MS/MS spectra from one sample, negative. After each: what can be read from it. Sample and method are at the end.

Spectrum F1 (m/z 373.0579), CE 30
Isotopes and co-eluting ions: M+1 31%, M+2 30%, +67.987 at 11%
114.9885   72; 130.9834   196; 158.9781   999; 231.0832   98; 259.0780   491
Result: No confident match or formula. RT 33 s.

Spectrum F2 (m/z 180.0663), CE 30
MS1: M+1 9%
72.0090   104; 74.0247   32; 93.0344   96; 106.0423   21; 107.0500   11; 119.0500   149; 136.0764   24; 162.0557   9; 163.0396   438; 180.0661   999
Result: Neutral formula C9H11NO3 ([M-H]-); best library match Tyrosine, SMILES NC(Cc1ccc(O)cc1)C(=O)O. RT 60 s.
Assigned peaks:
- m/z 72.0090 C2H2NO2-
- m/z 74.0247 C2H4NO2- glycinate
- m/z 93.0344 C6H5O- (*c1ccc(O)cc1)
- m/z 107.0500 C7H7O- (*Cc1ccc(O)cc1)
- m/z 119.0500 C8H7O-
- m/z 136.0764 C8H10NO-
- m/z 162.0557 C9H8NO2-
- m/z 163.0396 C9H7O3-
- m/z 180.0661 C9H10NO3- (precursor)

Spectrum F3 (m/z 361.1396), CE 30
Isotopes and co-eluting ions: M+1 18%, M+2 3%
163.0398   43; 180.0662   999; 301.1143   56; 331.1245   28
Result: The ion is C18H21N2O6-. Class: Carboxylic acids and derivatives. Estimated probability 0.99. RT 60 s.
Assigned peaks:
- m/z 163.0398 C9H7O3-
- m/z 180.0662 C9H10NO3-

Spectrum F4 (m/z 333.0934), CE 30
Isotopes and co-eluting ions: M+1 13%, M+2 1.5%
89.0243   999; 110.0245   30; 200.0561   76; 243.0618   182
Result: Ion formula probably C12H17N2O9-. Estimated probability 0.60. RT 57 s.
Assigned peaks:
- m/z 89.0243 C3H5O3-
- m/z 200.0561 C8H10NO5-
- m/z 243.0618 C9H11N2O6-

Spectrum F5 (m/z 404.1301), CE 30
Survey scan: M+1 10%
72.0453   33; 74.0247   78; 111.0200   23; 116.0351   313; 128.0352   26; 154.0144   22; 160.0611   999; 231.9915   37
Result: Ion formula probably C15H22N3O10-. Another ion of the same compound would help confirm this. Estimated probability 0.79. RT 58 s.
Assigned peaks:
- m/z 74.0247 C2H4NO2-
- m/z 116.0351 C4H6NO3-
- m/z 160.0611 C6H10NO4-

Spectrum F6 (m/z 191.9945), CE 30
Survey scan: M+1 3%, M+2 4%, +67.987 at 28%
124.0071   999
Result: [M-H+HCOONa]- of C2H7NO3S: Taurine, NCCS(=O)(=O)O. Class: Organic sulfonic acids and derivatives. Another ion of the same compound would help confirm this. Estimated probability 0.90. RT 36 s.
Assigned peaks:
- m/z 124.0071 C2H6NO3S- taurine

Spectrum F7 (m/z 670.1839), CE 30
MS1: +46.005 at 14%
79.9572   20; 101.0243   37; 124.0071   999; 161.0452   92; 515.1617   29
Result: Not annotated. RT 40 s.

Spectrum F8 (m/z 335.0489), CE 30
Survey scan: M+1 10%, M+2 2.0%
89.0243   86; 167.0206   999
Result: The ion is C10H7N8O6-. Another ion of the same compound would help confirm this. Estimated probability 0.94. RT 57 s.
Assigned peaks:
- m/z 167.0206 C5H3N4O3-

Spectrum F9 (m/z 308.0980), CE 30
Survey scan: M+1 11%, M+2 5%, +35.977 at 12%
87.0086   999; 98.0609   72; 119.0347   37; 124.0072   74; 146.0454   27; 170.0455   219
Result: C11H19NO9, seen as [M-H]-. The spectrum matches N-acetylneuraminate, C1C(O)C(NC(C)=O)C(C(O)C(O)CO)OC1(O)C(=O)O (MSI level 2). The isomer Aceneuramic acid (CC(=O)NC(C(O)CC(=O)C(=O)O)C(O)C(O)C(O)CO) fits about as well. Class: Organic oxygen compounds / Organooxygen compounds. RT 39 s.
Assigned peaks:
- m/z 87.0086 C3H3O3-
- m/z 98.0609 C5H8NO-
- m/z 119.0347 C4H7O4-
- m/z 170.0455 C7H8NO4-

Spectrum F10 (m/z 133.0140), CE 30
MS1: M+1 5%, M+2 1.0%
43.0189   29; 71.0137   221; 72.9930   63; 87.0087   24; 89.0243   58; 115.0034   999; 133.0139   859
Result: Putatively Malic acid (C4H6O5, [M-H]-): C(C(=O)O)C(O)C(=O)O. RT 42 s.
Assigned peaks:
- m/z 43.0189 C2H3O-
- m/z 71.0137 C3H3O2-
- m/z 72.9930 C2HO3-
- m/z 87.0087 C3H3O3-
- m/z 89.0243 C3H5O3-
- m/z 115.0034 C4H3O4-
- m/z 133.0139 C4H5O5- (precursor)

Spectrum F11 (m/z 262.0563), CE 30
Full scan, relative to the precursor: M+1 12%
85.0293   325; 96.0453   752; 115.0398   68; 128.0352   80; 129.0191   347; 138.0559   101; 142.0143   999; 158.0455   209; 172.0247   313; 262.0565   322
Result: Ion C9H12NO8-, likely [M-H]- of C9H13NO8; structure open. Estimated probability 0.94. RT 40 s.
Assigned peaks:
- m/z 85.0293 C4H5O2-
- m/z 96.0453 C5H6NO-
- m/z 115.0398 C5H7O3-
- m/z 128.0352 C5H6NO3-
- m/z 129.0191 C5H5O4-
- m/z 138.0559 C7H8NO2-
- m/z 142.0143 C5H4NO4-
- m/z 158.0455 C6H8NO4-
- m/z 172.0247 C6H6NO5-
- m/z 262.0565 C9H12NO8- (precursor)
Structure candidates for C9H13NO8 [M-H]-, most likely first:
- Ascorbalamic acid, O=C(O)C1CC(O)(C2(O)OCC(O)C2O)C(=O)N1, p=0.27
- O=C1NC(=O)C(C2OC(CO)C(O)C(O)C2O)O1, p=0.05
- none of these, p=0.68

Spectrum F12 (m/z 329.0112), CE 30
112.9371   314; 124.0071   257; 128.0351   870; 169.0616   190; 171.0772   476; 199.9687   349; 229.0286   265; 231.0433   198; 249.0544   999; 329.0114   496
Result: Ion C8H13N2O8S2-, likely [M-H]- of C8H14N2O8S2; structure open. Estimated probability 1.00. RT 45 s.
Assigned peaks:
- m/z 112.9371 HO3S2-
- m/z 124.0071 C2H6NO3S-
- m/z 128.0351 C5H6NO3-
- m/z 169.0616 C7H9N2O3-
- m/z 171.0772 C7H11N2O3-
- m/z 199.9687 C3H6NO5S2-
- m/z 229.0286 C8H9N2O4S-
- m/z 231.0433 C8H11N2O4S-
- m/z 249.0544 C8H13N2O5S-
- m/z 329.0114 C8H13N2O8S2- (precursor)
Structure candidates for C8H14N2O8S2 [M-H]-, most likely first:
- NC(CCC(=O)NC(CSS(=O)(=O)O)C(=O)O)C(=O)O (in silico), p=0.22
- NC(CSS(=O)(=O)O)C(=O)NC(CCC(=O)O)C(=O)O, p=0.03
- none of these, p=0.75

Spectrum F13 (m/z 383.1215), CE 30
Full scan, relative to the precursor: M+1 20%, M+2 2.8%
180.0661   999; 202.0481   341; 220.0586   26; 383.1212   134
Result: The ion is C18H20N2NaO6-. Another ion of the same compound would help confirm this. Estimated probability 0.97. RT 60 s.
Assigned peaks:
- m/z 180.0661 C9H10NO3-
- m/z 202.0481 C9H9NNaO3-
- m/z 383.1212 C18H20N2NaO6- (precursor)

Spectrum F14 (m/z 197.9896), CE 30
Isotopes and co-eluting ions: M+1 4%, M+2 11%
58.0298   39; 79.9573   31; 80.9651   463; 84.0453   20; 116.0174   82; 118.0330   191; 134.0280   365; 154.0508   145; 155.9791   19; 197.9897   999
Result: Ion C4H8NO4S2-, likely [M-H]- of C4H9NO4S2; structure open. Class: Carboxylic acids and derivatives. Estimated probability 1.00. RT 58 s.
Assigned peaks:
- m/z 58.0298 C2H4NO-
- m/z 80.9651 HO3S-
- m/z 84.0453 C4H6NO-
- m/z 116.0174 C4H6NOS-
- m/z 118.0330 C4H8NOS-
- m/z 134.0280 C4H8NO2S-
- m/z 155.9791 C2H6NO3S2-
- m/z 197.9897 C4H8NO4S2- (precursor)
Structure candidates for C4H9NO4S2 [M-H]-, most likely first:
- 1-oxo-1-(2-sulfosulfanylethylamino)ethane, CC(=O)NCCSS(=O)(=O)O (in silico), p=0.20
- none of these, p=0.80

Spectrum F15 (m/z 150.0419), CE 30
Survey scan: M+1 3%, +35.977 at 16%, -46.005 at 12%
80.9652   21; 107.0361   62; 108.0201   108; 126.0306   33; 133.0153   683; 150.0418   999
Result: The ion is C5H4N5O-. Estimated probability 1.00. RT 56 s.
Assigned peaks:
- m/z 107.0361 C4H3N4-
- m/z 108.0201 C4H2N3O-
- m/z 150.0418 C5H4N5O- (precursor)

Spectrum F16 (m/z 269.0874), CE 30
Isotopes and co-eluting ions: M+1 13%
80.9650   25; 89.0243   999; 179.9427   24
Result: The ion is C9H17O9-. Estimated probability 0.96. RT 48 s.
Assigned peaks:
- m/z 89.0243 C3H5O3-

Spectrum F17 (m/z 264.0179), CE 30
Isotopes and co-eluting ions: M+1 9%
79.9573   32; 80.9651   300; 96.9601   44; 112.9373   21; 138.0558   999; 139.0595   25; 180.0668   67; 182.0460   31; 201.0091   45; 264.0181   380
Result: Formula C8H11NO7S ([M-H]-), rings plus double bonds: 4. No structure assigned. RT 61 s.
Assigned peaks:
- m/z 80.9651 HO3S-
- m/z 96.9601 HO4S-
- m/z 138.0558 C7H8NO2-
- m/z 264.0181 C8H10NO7S- (precursor)

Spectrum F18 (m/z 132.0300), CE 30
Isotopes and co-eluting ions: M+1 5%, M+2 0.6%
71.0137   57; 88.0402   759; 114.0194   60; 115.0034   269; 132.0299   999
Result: [M-H]- of C4H7NO4: Aspartic acid, NC(CC(=O)O)C(=O)O. Class: Carboxylic acids and derivatives. Estimated probability 0.97. RT 37 s.
Assigned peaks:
- m/z 71.0137 C3H3O2-
- m/z 88.0402 C3H6NO2-
- m/z 114.0194 C4H4NO3-
- m/z 115.0034 C4H3O4-
- m/z 132.0299 C4H6NO4- (precursor)
Structure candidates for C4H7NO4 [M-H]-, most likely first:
- Aspartic acid, NC(CC(=O)O)C(=O)O, p=0.97
- none of these, p=0.03

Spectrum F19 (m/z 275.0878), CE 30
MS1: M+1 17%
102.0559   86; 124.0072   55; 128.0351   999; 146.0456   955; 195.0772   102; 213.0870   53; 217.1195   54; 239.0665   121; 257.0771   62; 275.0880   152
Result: The ion is C10H15N2O7-. Class: Carboxylic acids and derivatives. Estimated probability 1.00. RT 41 s.
Assigned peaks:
- m/z 102.0559 C4H8NO2-
- m/z 128.0351 C5H6NO3-
- m/z 146.0456 C5H8NO4-
- m/z 195.0772 C9H11N2O3-
- m/z 213.0870 C9H13N2O4-
- m/z 239.0665 C10H11N2O5-
- m/z 257.0771 C10H13N2O6-
- m/z 275.0880 C10H15N2O7- (precursor)

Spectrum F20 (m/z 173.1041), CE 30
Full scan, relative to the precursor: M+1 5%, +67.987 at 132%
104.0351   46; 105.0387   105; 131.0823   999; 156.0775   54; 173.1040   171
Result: The ion is C6H13N4O2-. Class: Carboxylic acids and derivatives. Estimated probability 1.00. RT 36 s.
Assigned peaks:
- m/z 131.0823 C5H11N2O2-
- m/z 156.0775 C6H10N3O2-
- m/z 173.1040 C6H13N4O2- (precursor)

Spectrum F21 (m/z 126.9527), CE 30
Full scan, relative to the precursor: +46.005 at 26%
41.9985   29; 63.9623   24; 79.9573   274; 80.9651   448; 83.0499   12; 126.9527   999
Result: Ion CH3O3S2-, likely [M-H]- of CH4O3S2; structure open. Estimated probability 0.99. RT 55 s.
Assigned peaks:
- m/z 80.9651 HO3S-
- m/z 126.9527 CH3O3S2- (precursor)
Structure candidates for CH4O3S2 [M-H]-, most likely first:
- sulfanylmethanesulfonic acid, O=S(=O)(O)CS, p=0.38
- sulfosulfanylmethane, CSS(=O)(=O)O, p=0.37
- none of these, p=0.25

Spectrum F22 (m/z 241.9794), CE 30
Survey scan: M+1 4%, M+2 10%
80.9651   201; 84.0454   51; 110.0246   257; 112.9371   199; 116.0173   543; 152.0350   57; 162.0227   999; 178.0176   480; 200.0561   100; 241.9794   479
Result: Ion C5H8NO6S2-, likely [M-H]- of C5H9NO6S2; structure open. Class: Carboxylic acids and derivatives. Estimated probability 0.98. RT 58 s.
Assigned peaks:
- m/z 80.9651 HO3S-
- m/z 84.0454 C4H6NO-
- m/z 110.0246 C5H4NO2-
- m/z 112.9371 HO3S2-
- m/z 116.0173 C4H6NOS-
- m/z 162.0227 C5H8NO3S-
- m/z 178.0176 C5H8NO4S-
- m/z 241.9794 C5H8NO6S2- (precursor)
Structure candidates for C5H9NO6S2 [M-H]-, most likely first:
- CC(=O)NC(CSS(=O)(=O)O)C(=O)O (in silico), p=0.22
- none of these, p=0.78

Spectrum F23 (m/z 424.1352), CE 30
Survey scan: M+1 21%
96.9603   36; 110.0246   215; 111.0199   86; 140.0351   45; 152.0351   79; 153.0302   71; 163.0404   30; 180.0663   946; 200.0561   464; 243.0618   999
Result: C18H22N3O9- fits the precursor and fragments; [M-H]- of C18H23N3O9. Structure not assigned. RT 60 s.
Assigned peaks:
- m/z 110.0246 C5H4NO2-
- m/z 111.0199 C4H3N2O2-
- m/z 140.0351 C6H6NO3-
- m/z 152.0351 C7H6NO3-
- m/z 153.0302 C6H5N2O3-
- m/z 180.0663 C9H10NO3-
- m/z 200.0561 C8H10NO5-
- m/z 243.0618 C9H11N2O6-

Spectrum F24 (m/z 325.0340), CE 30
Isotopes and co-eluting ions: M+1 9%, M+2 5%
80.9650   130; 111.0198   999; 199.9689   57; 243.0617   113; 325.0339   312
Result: Best formula C9H14N2O9S as [M-H]-; not identified further. RT 39 s.
Assigned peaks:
- m/z 80.9650 HO3S-
- m/z 111.0198 C4H3N2O2-
- m/z 243.0617 C9H11N2O6-
- m/z 325.0339 C9H13N2O9S- (precursor)

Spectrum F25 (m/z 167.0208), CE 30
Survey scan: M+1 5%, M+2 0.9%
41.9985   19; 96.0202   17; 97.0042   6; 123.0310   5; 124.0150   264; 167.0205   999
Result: The ion is C5H3N4O3-. Class: Imidazopyrimidines. Estimated probability 1.00. RT 57 s.
Assigned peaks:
- m/z 41.9985 CNO-
- m/z 96.0202 C3H2N3O-
- m/z 124.0150 C4H2N3O2-
- m/z 167.0205 C5H3N4O3- (precursor)

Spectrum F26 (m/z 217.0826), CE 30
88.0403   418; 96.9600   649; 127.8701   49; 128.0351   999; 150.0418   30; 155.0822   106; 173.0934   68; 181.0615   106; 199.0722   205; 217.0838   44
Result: The ion is C8H13N2O5-. Class: Carboxylic acids and derivatives. Estimated probability 1.00. RT 56 s.
Assigned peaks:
- m/z 88.0403 C3H6NO2-
- m/z 128.0351 C5H6NO3-
- m/z 155.0822 C7H11N2O2-
- m/z 173.0934 C7H13N2O3-
- m/z 181.0615 C8H9N2O3-
- m/z 199.0722 C8H11N2O4-
- m/z 217.0838 C8H13N2O5- (precursor)

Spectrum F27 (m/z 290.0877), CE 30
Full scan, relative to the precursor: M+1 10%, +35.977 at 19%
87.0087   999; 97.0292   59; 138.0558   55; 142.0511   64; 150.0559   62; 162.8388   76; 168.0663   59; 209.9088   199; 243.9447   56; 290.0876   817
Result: Ion C11H16NO8-, likely [M-H]- of C11H17NO8; structure open. Estimated probability 0.98. RT 53 s.
Assigned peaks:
- m/z 87.0087 C3H3O3-
- m/z 97.0292 C5H5O2-
- m/z 138.0558 C7H8NO2-
- m/z 142.0511 C6H8NO3-
- m/z 150.0559 C8H8NO2-
- m/z 168.0663 C8H10NO3-
- m/z 290.0876 C11H16NO8- (precursor)
Structure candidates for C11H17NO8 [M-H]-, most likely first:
- 5-N-Acetyl-2-deoxy-2,3-didehydro-neuraminic acid, CC(=O)NC1C(O)C=C(C(=O)O)OC1C(O)C(O)CO, p=0.45
- CC(=O)NC1C2CC(O)(OC1C(O)C(O)CO)C(=O)O2, p=0.18
- C=C(OC1C(O)C(CO)OC(O)C1NC(C)=O)C(=O)O, p=0.06
- CC(=O)NC(C1C=C(O)C(=O)O1)C(O)C(O)C(O)CO, p=0.03
- CC(=O)NC1C(O)CC2(O)OC1C(C(O)CO)OC2=O, p=0.03
- none of these, p=0.25

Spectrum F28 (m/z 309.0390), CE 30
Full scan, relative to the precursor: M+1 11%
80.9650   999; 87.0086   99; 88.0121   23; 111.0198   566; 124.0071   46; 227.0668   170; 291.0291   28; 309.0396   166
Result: Ion C9H13N2O8S-, likely [M-H]- of C9H14N2O8S; structure open. Estimated probability 0.88. RT 41 s.
Assigned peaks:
- m/z 80.9650 HO3S-
- m/z 87.0086 C3H3O3-
- m/z 111.0198 C4H3N2O2-
- m/z 124.0071 C2H6NO3S-
- m/z 227.0668 C9H11N2O5-
- m/z 309.0396 C9H13N2O8S- (precursor)

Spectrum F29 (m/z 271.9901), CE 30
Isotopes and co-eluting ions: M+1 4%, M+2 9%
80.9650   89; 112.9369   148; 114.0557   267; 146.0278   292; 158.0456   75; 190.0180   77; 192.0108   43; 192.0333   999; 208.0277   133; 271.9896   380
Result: Ion C6H10NO7S2-, likely [M-H]- of C6H11NO7S2; structure open. Estimated probability 0.99. RT 59 s.
Assigned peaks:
- m/z 80.9650 HO3S-
- m/z 112.9369 HO3S2-
- m/z 114.0557 C5H8NO2-
- m/z 146.0278 C5H8NO2S-
- m/z 158.0456 C6H8NO4-
- m/z 190.0180 C6H8NO4S-
- m/z 192.0333 C6H10NO4S-
- m/z 208.0277 C6H10NO5S-
- m/z 271.9896 C6H10NO7S2- (precursor)
Structure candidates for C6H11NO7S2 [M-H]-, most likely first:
- CC(O)C(=O)NC(CSS(=O)(=O)O)C(=O)O (in silico), p=0.16
- CC(NC(CSS(=O)(=O)O)C(=O)O)C(=O)O (in silico), p=0.04
- none of these, p=0.80

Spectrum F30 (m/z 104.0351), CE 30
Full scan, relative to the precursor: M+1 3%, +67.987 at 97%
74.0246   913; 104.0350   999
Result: [M-H]- of C3H7NO3: SERINE, NC(CO)C(=O)O. Class: Carboxylic acids and derivatives. Estimated probability 0.91. RT 36 s.
Assigned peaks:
- m/z 74.0246 C2H4NO2- glycinate
- m/z 104.0350 C3H6NO3- (precursor)
Structure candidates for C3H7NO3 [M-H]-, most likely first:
- SERINE, NC(CO)C(=O)O, p=0.91
- none of these, p=0.09

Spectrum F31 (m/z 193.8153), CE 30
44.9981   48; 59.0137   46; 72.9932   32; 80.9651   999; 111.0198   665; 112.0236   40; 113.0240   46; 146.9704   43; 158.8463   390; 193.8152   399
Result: Unassigned. RT 48 s.

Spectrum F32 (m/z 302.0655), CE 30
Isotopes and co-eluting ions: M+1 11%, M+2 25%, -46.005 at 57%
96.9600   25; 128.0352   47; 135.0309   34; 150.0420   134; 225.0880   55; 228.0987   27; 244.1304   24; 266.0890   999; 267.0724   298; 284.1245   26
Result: The ion is C10H13ClN5O4-. Class: Purine nucleosides. Estimated probability 1.00. RT 43 s.
Assigned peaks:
- m/z 128.0352 C5H6NO3-
- m/z 150.0420 C5H4N5O-
- m/z 266.0890 C10H12N5O4-

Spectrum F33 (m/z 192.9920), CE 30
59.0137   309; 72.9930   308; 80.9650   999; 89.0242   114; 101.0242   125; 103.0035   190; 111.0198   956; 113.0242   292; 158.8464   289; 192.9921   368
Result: The ion is C4H5N2O5S-. Estimated probability 1.00. RT 39 s.
Assigned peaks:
- m/z 59.0137 C2H3O2-
- m/z 72.9930 C2HO3-
- m/z 80.9650 HO3S-
- m/z 89.0242 C3H5O3-
- m/z 101.0242 C4H5O3-
- m/z 103.0035 C3H3O4-
- m/z 111.0198 C4H3N2O2-
- m/z 192.9921 C4H5N2O5S- (precursor)

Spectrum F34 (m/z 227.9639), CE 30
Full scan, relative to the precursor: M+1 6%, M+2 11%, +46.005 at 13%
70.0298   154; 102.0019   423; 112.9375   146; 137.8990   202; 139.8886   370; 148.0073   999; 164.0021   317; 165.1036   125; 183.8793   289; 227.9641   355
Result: Ion C4H6NO6S2-, likely [M-H]- of C4H7NO6S2; structure open. Class: Carboxylic acids and derivatives. Estimated probability 0.96. RT 54 s.
Assigned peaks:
- m/z 70.0298 C3H4NO-
- m/z 102.0019 C3H4NOS-
- m/z 112.9375 HO3S2-
- m/z 148.0073 C4H6NO3S-
- m/z 164.0021 C4H6NO4S-
- m/z 227.9641 C4H6NO6S2- (precursor)
Structure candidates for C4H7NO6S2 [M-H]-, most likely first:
- O=CNC(CSS(=O)(=O)O)C(=O)O (in silico), p=0.13
- none of these, p=0.87

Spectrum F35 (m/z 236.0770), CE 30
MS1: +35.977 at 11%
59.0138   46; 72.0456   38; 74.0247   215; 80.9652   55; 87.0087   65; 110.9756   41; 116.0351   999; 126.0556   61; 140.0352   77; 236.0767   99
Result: Ion C8H14NO7-, likely [M-H]- of C8H15NO7; structure open. Class: Carboxylic acids and derivatives. Estimated probability 0.97. RT 40 s.
Assigned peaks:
- m/z 59.0138 C2H3O2-
- m/z 74.0247 C2H4NO2-
- m/z 87.0087 C3H3O3-
- m/z 116.0351 C4H6NO3-
- m/z 126.0556 C6H8NO2-
- m/z 140.0352 C6H6NO3-
- m/z 236.0767 C8H14NO7- (precursor)
Structure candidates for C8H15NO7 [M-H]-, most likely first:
- N-acetyl-glucosaminic acid, CC(=O)NC(C(=O)O)C(O)C(O)C(O)CO, p=0.37
- NC(C(=O)O)C1OC(CO)C(O)C(O)C1O, p=0.07
- O=C(O)CNC1OC(CO)C(O)C(O)C1O, p=0.07
- none of these, p=0.49

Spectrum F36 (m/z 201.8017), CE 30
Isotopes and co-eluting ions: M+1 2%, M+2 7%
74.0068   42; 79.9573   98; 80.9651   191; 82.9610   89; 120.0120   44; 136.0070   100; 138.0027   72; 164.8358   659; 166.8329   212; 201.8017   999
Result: No confident match or formula. RT 52 s.

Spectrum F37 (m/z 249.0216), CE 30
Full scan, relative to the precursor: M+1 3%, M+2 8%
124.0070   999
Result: The ion is C4H13N2O6S2-. Another ion of the same compound would help confirm this. Estimated probability 0.98. RT 37 s.
Assigned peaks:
- m/z 124.0070 C2H6NO3S-

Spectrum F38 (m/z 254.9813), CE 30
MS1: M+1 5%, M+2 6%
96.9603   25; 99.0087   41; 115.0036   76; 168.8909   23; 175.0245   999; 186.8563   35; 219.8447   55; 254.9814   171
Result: Ion C6H7O9S-, likely [M-H]- of C6H8O9S; structure open. Estimated probability 0.97. RT 55 s.
Assigned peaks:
- m/z 99.0087 C4H3O3-
- m/z 115.0036 C4H3O4-
- m/z 175.0245 C6H7O6-
- m/z 254.9814 C6H7O9S- (precursor)
Structure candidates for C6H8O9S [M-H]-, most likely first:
- ascorbic acid 2-sulfate, O=C1OC(C(O)CO)C(O)=C1OS(=O)(=O)O, p=0.26
- Ascorbic acid 3-sulfate, O=C1OC(C(O)CO)C(OS(=O)(=O)O)=C1O, p=0.08
- none of these, p=0.66

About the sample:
Source: Mus musculus
Mass spectrometer: Thermo Orbitrap Exploris 120
Study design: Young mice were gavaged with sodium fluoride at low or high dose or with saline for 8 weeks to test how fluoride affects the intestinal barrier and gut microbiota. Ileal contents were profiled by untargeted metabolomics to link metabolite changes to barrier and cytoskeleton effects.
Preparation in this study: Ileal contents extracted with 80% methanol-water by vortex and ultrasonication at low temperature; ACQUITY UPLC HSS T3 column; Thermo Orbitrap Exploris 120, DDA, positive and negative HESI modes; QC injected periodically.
Sample: treatment: saline control (gavage); time: 8 weeks; material: ileal contents; extract: 80% methanol-water; dose: 0 mg/kg; strain: C57BL/6J
Project: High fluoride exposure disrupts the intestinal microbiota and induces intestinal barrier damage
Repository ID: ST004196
